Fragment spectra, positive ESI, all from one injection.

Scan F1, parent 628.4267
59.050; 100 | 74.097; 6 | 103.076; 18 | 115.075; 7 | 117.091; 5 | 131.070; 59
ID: C30H62NO12+; most likely C30H58O12 as [M+NH4]+. No structure assigned. Confidence 0.98. tR 8.8 min.

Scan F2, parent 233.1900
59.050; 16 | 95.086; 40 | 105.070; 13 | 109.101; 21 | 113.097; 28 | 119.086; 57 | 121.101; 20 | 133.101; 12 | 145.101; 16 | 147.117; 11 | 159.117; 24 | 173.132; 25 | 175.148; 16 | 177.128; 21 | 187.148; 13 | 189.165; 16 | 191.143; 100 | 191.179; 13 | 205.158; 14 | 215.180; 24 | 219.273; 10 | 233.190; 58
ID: Fragment formulas: 191.143 C13H19O+, 119.086 C9H11+. Ion formula C16H25O+; adduct and structure open. Confidence 1.00. tR 8.4 min.

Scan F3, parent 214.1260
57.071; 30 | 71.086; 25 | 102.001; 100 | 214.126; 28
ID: Fragments: 102.001 C3H4NOS+, 57.071 C4H9+. Best structure, with high confidence: Octhilinone, CCCCCCCCn1sccc1=O (C11H19NOS, [M+H]+). Confidence 0.97. tR 8.8 min.
Structure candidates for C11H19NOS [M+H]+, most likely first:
  Octhilinone, CCCCCCCCn1sccc1=O: 0.97
  not listed: 0.03

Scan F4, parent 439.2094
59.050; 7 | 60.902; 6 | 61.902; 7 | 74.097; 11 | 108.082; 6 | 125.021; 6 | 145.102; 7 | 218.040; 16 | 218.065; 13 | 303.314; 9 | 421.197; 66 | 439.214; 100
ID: No confident match or formula. tR 8.1 min.

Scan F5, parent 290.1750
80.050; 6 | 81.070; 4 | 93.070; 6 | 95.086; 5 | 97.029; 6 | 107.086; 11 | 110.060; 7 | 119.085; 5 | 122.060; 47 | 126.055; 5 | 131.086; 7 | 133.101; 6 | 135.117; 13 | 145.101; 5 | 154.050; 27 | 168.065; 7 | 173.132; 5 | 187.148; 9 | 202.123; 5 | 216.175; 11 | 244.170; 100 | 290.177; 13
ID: Main product ions: 244.170 C16H22NO+, 216.175 C15H22N+, 154.050 C7H8NO3+, 135.117 C10H15+, 122.060 C7H8NO+, 107.086 C8H11+. Ion formula C17H24NO3+; adduct and structure open. Confidence 1.00. tR 8.5 min.

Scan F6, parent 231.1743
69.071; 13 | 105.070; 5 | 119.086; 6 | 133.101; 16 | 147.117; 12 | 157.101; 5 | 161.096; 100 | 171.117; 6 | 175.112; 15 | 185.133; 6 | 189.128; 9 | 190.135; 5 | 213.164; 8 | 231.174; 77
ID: Ion formula C16H23O+; adduct and structure open. Confidence 0.99. tR 8.4 min.

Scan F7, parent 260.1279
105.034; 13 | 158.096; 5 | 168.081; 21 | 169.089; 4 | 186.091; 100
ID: C15H18NO3+; most likely C15H17NO3 as [M+H]+. No structure assigned. Confidence 0.75. tR 8.2 min.

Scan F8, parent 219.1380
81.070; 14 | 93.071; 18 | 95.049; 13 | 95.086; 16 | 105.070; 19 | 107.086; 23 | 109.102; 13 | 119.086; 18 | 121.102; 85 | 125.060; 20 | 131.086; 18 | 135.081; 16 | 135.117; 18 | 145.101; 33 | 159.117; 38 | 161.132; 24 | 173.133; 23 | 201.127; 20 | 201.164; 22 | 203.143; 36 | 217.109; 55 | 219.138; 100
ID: Fragments: 161.132 C12H17+, 159.117 C12H15+, 145.101 C11H13+, 121.102 C9H13+. Ion formula C14H19O2+; adduct and structure open. Confidence 1.00. tR 8.1 min.

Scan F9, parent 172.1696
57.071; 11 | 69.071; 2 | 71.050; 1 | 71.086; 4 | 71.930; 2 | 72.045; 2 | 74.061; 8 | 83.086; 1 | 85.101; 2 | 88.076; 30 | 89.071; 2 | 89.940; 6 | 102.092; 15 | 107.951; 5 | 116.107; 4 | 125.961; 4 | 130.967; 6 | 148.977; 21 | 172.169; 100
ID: C10H22NO+; most likely C10H21NO as [M+H]+. No structure assigned. Confidence 0.99. tR 8.3 min.
Structure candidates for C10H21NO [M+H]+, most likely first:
  Decanamide, CCCCCCCCCC(N)=O: 0.42
  not listed: 0.58

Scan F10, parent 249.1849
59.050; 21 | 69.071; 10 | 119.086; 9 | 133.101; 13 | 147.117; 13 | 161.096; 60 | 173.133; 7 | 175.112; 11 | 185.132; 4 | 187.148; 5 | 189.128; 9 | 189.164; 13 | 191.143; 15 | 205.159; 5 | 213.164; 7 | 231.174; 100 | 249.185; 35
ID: C16H25O2+; most likely C16H24O2 as [M+H]+. No structure assigned. Confidence 0.78. tR 8.4 min.

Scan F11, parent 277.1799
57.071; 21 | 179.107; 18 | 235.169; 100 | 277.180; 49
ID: Fragment formulas: 235.169 C15H23O2+, 179.107 C11H15O2+, 57.071 C4H9+. Ion formula C17H25O3+; adduct and structure open. Confidence 0.99. tR 8.4 min.

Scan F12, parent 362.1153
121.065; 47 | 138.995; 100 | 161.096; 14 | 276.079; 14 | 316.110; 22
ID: Neutral formula C19H20ClNO4 ([M+H]+); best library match bezafibrate, SMILES CC(C)(Oc1ccc(CCNC(=O)c2ccc(Cl)cc2)cc1)C(=O)O. Stereochemistry is not determined. tR 8.2 min.

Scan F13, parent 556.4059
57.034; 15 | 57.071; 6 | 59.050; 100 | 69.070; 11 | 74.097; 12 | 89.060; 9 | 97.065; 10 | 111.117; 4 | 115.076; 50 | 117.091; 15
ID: Fragment formulas: 115.076 C6H11O2+, 59.050 C3H7O+, 57.034 C3H5O+. C27H58NO10+; most likely C27H54O10 as [M+NH4]+. No structure assigned. Confidence 0.92. tR 8.0 min.
Structure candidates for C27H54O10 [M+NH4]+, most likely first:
  CC(O)COC(C)COC(C)COC(C)COC(C)COC(C)COC(C)COC(C)COCC1CO1 (in silico): 0.11
  CC(CO)OCC(C)OCC(C)OCC(C)OCC(C)OCC(C)OCC(C)OCC(C)OCC1CO1 (in silico): 0.03
  not listed: 0.86

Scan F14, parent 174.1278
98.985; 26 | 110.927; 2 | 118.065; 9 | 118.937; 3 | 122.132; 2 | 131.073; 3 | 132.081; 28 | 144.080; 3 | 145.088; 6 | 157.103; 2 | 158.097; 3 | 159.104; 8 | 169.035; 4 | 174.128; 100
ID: Peaks explained: 158.097 C11H12N+, 144.080 C10H10N+, 132.081 C9H10N+, 118.065 C8H8N+. C12H16N+; most likely C12H15N as [M+H]+. No structure assigned. Confidence 0.94. tR 8.8 min.
Structure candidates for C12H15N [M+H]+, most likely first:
  2,2,4-Trimethyl-1,2-dihydroquinoline, CC1=CC(C)(C)Nc2ccccc21: 0.29
  not listed: 0.71

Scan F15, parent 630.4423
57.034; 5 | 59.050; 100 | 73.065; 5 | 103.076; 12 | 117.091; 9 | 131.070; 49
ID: Fragments: 131.070 C6H11O3+, 103.076 C5H11O2+, 59.050 C3H7O+. C30H64NO12+; most likely C30H60O12 as [M+NH4]+. No structure assigned. Confidence 0.94. tR 8.4 min.
Structure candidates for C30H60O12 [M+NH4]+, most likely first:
  CC(O)COC(C)COC(C)COC(C)COC(C)COC(C)COC(C)COC(C)COC(C)COC(C)C(=O)O (in silico): 0.11
  CC(O)COC(C)COC(C)COC(C)COC(C)COC(C)COC(C)COC(C)COC(C)COCCC(=O)O: 0.04
  not listed: 0.85

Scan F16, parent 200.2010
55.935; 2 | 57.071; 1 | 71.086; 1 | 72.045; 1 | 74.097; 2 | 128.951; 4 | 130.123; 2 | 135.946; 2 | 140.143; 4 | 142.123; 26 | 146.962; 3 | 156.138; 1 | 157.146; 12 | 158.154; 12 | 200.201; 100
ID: Assigned ions: 158.154 C9H20NO+, 142.123 C8H16NO+. C12H26NO+; most likely C12H25NO as [M+H]+. No structure assigned. Confidence 0.95. tR 8.5 min.

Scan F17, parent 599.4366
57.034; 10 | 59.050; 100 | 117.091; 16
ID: Main product ions: 117.091 C6H13O2+, 59.050 C3H7O+, 57.034 C3H5O+. Level 2: PPG (10) | C30H62O11 | [M+H]+ | CC(O)COC(C)COC(C)COC(C)COC(C)COC(C)COC(C)COC(C)COC(C)COC(C)CO A positional isomer or stereoisomer could give the same spectrum. tR 8.4 min.

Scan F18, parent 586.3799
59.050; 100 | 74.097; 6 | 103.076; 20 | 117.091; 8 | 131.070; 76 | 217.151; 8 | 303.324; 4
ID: C27H56NO12+; most likely C27H52O12 as [M+NH4]+. No structure assigned. Confidence 0.94. tR 8.4 min.

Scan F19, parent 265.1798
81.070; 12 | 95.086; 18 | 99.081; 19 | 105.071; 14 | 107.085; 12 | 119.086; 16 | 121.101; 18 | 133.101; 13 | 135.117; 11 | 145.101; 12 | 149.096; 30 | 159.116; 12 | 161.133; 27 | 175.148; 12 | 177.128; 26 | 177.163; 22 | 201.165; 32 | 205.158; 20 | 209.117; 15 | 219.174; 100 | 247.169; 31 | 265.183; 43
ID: Peaks explained: 247.169 C16H23O2+, 219.174 C15H23O+, 201.165 C15H21+. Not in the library, but it fragments like Terrecyclic Acid (C=C1C(=O)CC2C3CCC(C(=O)O)C12CC3(C)C) offset by +16.0313 = +CH4. Formula C16H24O3, [M+H]+. The formula is firmer than the structure. tR 8.6 min.

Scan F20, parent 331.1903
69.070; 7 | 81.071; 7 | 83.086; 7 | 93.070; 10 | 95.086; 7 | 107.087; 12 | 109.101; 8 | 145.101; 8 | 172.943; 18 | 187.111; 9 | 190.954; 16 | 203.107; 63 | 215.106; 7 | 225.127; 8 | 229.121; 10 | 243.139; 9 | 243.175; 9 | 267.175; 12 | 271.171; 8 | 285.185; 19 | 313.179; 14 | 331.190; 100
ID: Peaks explained: 285.185 C19H25O2+, 203.107 C13H15O2+. Ion formula C20H27O4+; adduct and structure open. Confidence 0.99. tR 8.1 min.

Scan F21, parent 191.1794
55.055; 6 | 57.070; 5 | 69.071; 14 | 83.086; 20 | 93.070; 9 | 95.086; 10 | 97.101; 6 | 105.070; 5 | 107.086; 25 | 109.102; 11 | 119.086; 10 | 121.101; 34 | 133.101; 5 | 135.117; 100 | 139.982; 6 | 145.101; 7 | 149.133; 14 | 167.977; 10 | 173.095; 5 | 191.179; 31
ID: Peaks explained: 149.133 C11H17+, 135.117 C10H15+, 121.101 C9H13+, 107.086 C8H11+, 83.086 C6H11+, 69.071 C5H9+. Ion formula C14H23+; adduct and structure open. Confidence 1.00. tR 8.7 min.

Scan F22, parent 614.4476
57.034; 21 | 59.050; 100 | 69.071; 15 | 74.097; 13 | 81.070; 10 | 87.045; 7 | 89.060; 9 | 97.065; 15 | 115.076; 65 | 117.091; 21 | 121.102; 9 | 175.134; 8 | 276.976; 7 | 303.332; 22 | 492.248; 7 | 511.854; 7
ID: Fragment formulas: 115.076 C6H11O2+, 59.050 C3H7O+. C30H64NO11+; most likely C30H60O11 as [M+NH4]+. No structure assigned. Likely class: Organooxygen compounds. Confidence 0.91. tR 8.7 min.
Structure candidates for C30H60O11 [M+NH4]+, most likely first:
  CC(O)COC(C)COC(C)COC(C)COC(C)COC(C)COC(C)COC(C)COC(C)COCC1CO1 (in silico): 0.16
  CC(CO)OCC(C)OCC(C)OCC(C)OCC(C)OCC(C)OCC(C)OCC(C)OCC(C)OCC1CO1 (in silico): 0.06
  not listed: 0.78

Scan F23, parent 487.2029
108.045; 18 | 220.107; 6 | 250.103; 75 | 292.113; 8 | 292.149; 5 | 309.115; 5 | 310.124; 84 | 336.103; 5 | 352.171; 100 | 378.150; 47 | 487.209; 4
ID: Fragments: 336.103 C20H15FNO3+, 250.103 C17H13FN+. C29H28FN2O4+; most likely C29H27FN2O4 as [M+H]+. No structure assigned. Confidence 0.94. tR 8.7 min.
Structure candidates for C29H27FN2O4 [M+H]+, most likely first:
  CC(C)c1c(C(=O)Nc2ccc(O)cc2)c(-c2ccccc2)c(-c2ccc(F)cc2)n1CCC(=O)O (in silico): 0.22
  not listed: 0.78

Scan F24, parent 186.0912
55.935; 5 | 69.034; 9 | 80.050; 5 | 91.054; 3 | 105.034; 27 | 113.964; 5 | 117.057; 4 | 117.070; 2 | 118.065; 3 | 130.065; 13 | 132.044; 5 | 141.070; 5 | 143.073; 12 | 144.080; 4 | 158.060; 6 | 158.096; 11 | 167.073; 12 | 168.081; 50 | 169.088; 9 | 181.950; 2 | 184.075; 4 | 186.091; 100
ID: Ion formula C12H12NO+; adduct and structure open. Confidence 0.99. tR 8.2 min.

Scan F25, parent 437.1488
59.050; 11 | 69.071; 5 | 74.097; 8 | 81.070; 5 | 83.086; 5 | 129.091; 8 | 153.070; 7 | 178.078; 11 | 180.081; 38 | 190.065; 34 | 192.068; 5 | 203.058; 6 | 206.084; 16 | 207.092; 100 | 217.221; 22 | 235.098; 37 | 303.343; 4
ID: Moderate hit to Losartan carboxylic acid, CCCCc1nc(Cl)c(C(=O)O)n1Cc1ccc(-c2ccccc2-c2nn[nH]n2)cc1; C22H21ClN6O2 as [M+H]+. The formula is firmer than the structure. tR 8.2 min.

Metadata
Source given for the study: environmental samples
MS platform: Q Exactive HF
Preparation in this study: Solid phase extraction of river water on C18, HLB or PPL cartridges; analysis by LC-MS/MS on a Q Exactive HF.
Extract: PPL solid phase extraction
Material: river water dissolved organic matter
Study: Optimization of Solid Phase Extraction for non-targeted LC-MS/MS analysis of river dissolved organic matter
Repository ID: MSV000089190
